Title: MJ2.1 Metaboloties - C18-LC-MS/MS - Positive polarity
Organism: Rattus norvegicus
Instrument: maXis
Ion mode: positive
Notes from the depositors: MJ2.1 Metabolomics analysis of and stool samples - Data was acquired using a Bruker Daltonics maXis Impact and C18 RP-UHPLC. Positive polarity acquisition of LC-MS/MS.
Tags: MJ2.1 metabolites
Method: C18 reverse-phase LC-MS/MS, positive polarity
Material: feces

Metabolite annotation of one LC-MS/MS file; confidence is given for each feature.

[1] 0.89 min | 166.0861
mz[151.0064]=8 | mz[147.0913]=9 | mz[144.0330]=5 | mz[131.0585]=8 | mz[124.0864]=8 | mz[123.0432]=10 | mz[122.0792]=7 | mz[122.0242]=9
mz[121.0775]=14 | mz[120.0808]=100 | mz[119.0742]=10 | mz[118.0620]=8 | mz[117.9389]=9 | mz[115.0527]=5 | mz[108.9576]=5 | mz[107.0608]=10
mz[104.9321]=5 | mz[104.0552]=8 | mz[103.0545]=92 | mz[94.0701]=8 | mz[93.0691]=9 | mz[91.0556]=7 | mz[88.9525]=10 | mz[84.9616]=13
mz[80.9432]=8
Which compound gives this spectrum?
Likely formula C9H11NO2 ([M+H]+, ion C9H12NO2+). (p = 0.95).
Structure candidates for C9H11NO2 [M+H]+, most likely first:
- Phenylalanine, NC(Cc1ccccc1)C(=O)O, p=0.38
- none of these, p=0.62
Assigned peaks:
- 93.0691: C7H9+ loss of C2H3NO2
- 103.0545: C8H7+ loss of CH5NO2
- 120.0808: C8H10N+ loss of CH2O2
- 122.0242: C6H4NO2+ loss of C3H8
- 123.0432: C7H7O2+ loss of C2H5N

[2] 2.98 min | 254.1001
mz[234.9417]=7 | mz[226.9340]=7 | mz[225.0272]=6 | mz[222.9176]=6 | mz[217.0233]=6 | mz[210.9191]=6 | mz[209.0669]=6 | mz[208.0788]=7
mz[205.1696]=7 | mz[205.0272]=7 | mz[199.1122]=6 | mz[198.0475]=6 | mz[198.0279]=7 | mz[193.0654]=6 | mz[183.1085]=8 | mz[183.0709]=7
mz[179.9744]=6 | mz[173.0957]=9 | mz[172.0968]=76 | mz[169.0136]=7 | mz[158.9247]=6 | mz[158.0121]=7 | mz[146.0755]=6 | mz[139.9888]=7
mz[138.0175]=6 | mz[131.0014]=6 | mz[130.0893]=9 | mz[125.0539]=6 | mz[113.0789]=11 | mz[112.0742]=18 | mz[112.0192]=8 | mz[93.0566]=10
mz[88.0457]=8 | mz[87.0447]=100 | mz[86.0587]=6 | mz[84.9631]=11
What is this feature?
Composition C10H17NNaO5+; not identified further. Another ion of the same compound would help confirm this. (p = 0.91).
Assigned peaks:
- 87.0447: C4H7O2+ loss of C6H10NNaO3
- 93.0566: C6H7N+•
- 112.0742: C4H11NNaO+ loss of C6H6O4
- 172.0968: C8H14NO3+ loss of C2H3NaO2

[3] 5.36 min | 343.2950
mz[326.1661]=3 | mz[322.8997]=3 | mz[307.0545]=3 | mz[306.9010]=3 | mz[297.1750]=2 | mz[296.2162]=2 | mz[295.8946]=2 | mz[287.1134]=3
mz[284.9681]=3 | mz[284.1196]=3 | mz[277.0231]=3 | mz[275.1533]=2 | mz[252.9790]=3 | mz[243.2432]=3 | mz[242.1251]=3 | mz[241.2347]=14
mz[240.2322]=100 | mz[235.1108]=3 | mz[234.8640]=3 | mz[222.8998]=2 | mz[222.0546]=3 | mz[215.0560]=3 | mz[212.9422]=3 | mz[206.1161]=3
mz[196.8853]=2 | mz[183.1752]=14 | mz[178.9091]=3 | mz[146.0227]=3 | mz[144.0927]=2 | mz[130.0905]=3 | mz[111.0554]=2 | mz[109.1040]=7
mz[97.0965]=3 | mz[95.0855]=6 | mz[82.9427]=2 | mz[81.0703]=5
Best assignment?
Composition C19H39N2O3+; not identified further. Likely class: Carboxylic acids and derivatives. (p = 1.00).
Assigned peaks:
- 81.0703: C6H9+
- 95.0855: C7H11+
- 183.1752: C12H23O+ loss of C7H16N2O2
- 240.2322: C15H30NO+ loss of C4H9NO2

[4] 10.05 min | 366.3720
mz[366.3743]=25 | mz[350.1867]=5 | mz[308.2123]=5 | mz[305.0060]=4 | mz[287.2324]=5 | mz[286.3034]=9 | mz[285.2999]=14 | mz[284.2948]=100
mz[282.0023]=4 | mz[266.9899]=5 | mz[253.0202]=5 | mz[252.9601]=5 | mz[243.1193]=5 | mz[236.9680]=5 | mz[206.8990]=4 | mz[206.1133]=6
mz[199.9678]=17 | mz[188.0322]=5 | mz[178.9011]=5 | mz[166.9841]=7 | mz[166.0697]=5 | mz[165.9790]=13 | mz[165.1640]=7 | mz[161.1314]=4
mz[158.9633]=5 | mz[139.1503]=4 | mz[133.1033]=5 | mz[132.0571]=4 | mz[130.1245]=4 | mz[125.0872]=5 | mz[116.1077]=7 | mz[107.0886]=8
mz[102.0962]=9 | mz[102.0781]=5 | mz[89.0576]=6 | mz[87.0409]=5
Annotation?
Composition C24H48NO+; not identified further. (p = 0.92).
Assigned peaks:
- 116.1077: C6H14NO+
- 165.1640: C12H21+
- 284.2948: C18H38NO+ loss of C6H10
- 366.3743: C24H48NO+ (precursor)
